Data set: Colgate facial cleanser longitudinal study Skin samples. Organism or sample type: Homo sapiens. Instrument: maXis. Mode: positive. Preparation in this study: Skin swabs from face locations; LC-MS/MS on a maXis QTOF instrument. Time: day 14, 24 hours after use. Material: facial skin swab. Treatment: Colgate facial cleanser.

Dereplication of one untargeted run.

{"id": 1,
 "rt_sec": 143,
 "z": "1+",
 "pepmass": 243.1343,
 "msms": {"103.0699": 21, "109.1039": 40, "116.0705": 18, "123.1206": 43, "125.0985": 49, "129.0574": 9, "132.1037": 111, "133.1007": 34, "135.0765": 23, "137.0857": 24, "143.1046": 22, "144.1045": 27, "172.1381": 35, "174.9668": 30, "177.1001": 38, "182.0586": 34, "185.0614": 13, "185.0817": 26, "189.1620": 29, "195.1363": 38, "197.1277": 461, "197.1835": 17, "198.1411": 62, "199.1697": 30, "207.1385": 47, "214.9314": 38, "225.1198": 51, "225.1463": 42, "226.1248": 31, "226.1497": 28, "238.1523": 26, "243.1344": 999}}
Ion C11H19N2O4+, likely [M+H]+ of C11H18N2O4; structure open.
Possible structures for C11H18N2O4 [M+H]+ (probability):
- Pyroglutamylleucine, CC(C)CC(NC(=O)C1CCC(=O)N1)C(=O)O (0.32)
- PyroglutamylIsoleucine, CCC(C)C(NC(=O)C1CCC(=O)N1)C(=O)O (0.15)
- none of these (0.53)

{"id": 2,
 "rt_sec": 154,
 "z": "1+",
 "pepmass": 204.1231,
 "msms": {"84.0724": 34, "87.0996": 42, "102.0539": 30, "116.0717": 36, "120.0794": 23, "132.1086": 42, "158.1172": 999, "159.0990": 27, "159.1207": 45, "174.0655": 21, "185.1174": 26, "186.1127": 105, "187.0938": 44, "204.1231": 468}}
The ion is C9H18NO4+. Class: Carboxylic acids and derivatives.

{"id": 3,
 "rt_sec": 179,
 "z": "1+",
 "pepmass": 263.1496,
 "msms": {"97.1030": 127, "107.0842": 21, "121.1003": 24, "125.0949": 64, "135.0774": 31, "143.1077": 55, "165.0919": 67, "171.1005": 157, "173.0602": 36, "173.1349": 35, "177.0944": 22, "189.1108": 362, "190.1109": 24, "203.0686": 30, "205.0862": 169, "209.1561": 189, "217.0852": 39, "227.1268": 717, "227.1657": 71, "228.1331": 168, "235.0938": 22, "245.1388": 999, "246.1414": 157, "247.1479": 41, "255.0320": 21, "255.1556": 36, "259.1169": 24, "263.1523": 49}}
Ion C12H23O6+, likely [M+H]+ of C12H22O6; structure open. Class: Hydroxy acids and derivatives.

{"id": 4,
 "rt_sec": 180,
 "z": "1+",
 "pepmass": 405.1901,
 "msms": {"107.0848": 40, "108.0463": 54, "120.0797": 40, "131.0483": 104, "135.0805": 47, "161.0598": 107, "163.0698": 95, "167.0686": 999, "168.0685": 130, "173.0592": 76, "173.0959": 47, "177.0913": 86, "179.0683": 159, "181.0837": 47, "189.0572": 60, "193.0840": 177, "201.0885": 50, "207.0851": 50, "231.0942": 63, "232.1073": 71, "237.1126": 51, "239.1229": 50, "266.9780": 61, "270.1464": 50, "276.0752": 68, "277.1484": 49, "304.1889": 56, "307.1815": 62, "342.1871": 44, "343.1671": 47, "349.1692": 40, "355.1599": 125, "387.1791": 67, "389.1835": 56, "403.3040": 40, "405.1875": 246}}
Ion C22H29O7+, likely [M+H]+ of C22H28O7; structure open.
Possible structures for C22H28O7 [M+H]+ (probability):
- COc1cc(CCC(=O)CC(O)CCc2cc(OC)c(O)c(OC)c2)ccc1O (0.29)
- none of these (0.71)

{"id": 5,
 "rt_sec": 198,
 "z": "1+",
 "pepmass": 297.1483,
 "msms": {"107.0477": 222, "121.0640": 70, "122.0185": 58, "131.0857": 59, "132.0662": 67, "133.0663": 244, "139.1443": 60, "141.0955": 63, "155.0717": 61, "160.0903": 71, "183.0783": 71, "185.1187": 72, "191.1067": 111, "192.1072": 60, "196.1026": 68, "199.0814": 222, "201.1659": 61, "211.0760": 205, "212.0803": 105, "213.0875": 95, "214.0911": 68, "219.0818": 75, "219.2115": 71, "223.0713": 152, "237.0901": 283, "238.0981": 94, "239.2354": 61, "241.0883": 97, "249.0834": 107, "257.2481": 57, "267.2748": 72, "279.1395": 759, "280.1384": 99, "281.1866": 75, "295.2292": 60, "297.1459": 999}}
The ion is C19H21O3+.
Possible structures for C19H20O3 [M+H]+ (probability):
- Cryptotanshinone, CC1COC2=C1C(=O)C(=O)c1c2ccc2c1CCCC2(C)C (0.10)
- CC1CC2=C(O1)c1ccc3c(c1C(=O)C2=O)CCCC3(C)C (0.04)
- none of these (0.86)

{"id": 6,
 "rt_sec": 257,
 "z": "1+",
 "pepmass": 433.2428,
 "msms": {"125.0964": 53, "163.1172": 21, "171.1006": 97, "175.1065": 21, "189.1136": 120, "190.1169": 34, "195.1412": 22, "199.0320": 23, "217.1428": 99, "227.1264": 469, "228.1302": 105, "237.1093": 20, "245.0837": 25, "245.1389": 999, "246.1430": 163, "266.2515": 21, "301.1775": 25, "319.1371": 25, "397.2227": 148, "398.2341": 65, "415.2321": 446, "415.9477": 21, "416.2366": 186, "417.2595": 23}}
Ion formula probably C21H37O9+.

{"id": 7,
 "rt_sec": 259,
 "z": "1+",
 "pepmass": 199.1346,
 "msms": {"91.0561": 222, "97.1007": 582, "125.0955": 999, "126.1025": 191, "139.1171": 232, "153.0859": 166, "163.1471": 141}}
The ion is C11H19O3+.

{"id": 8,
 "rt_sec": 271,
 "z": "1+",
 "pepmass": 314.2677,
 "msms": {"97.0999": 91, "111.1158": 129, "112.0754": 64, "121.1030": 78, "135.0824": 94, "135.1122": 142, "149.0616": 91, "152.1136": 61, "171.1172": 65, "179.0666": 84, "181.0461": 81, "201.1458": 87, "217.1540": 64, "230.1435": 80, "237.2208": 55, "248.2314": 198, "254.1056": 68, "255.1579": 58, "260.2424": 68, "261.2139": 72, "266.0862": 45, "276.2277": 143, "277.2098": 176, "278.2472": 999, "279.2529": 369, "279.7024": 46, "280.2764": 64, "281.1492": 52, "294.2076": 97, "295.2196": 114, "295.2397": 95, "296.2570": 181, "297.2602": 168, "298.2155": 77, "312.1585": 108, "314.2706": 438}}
The ion is C18H36NO3+.

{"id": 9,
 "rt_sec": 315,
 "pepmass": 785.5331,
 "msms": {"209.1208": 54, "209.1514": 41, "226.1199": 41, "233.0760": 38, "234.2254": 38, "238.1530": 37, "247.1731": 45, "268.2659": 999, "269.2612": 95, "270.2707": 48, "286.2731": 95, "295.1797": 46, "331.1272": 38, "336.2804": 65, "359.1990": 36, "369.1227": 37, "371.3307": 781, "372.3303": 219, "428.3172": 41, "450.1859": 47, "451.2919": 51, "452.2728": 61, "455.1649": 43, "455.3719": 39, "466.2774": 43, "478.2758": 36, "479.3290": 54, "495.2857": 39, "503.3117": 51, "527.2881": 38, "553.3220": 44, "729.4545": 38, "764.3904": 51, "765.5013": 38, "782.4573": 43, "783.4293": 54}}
Unknown.

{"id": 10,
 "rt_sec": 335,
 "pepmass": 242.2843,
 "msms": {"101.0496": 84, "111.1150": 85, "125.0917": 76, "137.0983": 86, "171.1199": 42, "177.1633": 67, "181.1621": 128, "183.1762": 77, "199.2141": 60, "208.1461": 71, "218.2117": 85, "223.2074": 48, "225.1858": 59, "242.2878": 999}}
Not annotated.

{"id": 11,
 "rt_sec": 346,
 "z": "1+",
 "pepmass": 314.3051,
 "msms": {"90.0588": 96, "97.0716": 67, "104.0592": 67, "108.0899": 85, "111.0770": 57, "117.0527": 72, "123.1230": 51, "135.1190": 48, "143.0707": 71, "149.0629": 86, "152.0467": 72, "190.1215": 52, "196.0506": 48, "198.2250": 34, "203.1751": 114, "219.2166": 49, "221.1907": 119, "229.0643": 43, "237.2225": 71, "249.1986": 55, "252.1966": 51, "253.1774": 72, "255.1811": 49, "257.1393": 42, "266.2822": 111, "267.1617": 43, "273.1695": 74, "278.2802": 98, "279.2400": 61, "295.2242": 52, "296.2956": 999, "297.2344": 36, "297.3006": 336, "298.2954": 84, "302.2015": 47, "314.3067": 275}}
Ion C19H40NO2+, likely [M+H]+ of C19H39NO2; structure open.
Possible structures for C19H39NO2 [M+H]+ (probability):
- 2-(methylamino)octadec-4-ene-1,3-diol, CCCCCCCCCCCCCC=CC(O)C(CO)NC (0.20)
- none of these (0.80)

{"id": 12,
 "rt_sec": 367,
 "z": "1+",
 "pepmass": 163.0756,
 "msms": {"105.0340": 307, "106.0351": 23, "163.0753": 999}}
The ion is C10H11O2+. May be an in-source fragment.

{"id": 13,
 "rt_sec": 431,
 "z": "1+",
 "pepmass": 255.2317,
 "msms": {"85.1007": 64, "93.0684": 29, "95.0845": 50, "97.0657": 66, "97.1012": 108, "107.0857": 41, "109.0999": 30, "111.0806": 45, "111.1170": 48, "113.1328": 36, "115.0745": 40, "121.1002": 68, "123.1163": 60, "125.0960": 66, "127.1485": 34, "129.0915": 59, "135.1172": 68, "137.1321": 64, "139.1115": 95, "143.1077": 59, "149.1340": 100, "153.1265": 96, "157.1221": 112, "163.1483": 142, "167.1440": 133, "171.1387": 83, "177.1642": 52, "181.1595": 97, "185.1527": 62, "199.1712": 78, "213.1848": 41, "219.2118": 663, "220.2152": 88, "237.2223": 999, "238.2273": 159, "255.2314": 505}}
The ion is C16H31O2+.

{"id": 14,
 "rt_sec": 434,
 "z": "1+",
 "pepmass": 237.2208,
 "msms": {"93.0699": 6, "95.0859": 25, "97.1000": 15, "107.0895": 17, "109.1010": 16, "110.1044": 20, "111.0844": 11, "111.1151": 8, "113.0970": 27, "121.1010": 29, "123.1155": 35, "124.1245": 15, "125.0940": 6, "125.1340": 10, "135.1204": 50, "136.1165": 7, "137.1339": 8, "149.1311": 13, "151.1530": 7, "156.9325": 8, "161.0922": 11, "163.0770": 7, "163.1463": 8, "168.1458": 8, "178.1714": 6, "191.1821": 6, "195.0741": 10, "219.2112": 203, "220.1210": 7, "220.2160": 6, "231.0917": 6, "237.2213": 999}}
The ion is C16H29O+.

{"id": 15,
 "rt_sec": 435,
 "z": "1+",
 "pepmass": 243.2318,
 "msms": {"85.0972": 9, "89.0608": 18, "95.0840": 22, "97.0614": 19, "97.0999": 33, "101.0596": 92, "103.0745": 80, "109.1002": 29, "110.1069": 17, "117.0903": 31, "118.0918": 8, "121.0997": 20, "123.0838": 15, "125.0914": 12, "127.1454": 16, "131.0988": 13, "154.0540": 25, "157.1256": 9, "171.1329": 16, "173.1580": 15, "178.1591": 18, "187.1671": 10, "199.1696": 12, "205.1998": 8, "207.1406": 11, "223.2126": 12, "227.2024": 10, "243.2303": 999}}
Ion C15H31O2+, likely [M+H]+ of C15H30O2; structure open. Class: Fatty Acyls.
Possible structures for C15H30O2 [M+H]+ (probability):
- Methyl tetradecanoate, CCCCCCCCCCCCCC(=O)OC (0.46)
- Tridecyl acetate, CCCCCCCCCCCCCOC(C)=O (0.05)
- none of these (0.49)

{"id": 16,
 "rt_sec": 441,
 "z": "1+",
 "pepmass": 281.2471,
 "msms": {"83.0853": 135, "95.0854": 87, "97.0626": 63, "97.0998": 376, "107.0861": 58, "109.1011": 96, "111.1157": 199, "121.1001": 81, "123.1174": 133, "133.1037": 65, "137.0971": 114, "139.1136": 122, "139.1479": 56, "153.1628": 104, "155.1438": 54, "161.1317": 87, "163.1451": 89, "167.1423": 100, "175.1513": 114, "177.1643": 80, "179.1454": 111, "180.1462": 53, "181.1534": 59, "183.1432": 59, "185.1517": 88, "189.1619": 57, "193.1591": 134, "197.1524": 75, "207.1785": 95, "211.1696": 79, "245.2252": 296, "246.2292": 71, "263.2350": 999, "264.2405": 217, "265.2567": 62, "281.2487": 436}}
The ion is C18H33O2+. Class: Fatty Acyls.

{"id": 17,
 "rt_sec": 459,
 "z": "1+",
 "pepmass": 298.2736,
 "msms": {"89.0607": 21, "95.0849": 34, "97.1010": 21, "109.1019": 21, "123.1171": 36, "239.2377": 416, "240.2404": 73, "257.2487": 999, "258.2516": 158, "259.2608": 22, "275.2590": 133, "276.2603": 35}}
The ion is C18H36NO2+.

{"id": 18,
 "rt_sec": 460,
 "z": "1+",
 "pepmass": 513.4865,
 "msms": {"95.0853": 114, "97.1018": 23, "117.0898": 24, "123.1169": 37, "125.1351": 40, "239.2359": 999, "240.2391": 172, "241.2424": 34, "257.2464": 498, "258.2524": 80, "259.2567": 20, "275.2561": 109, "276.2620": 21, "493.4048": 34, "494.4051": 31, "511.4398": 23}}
The ion is C32H65O4+.
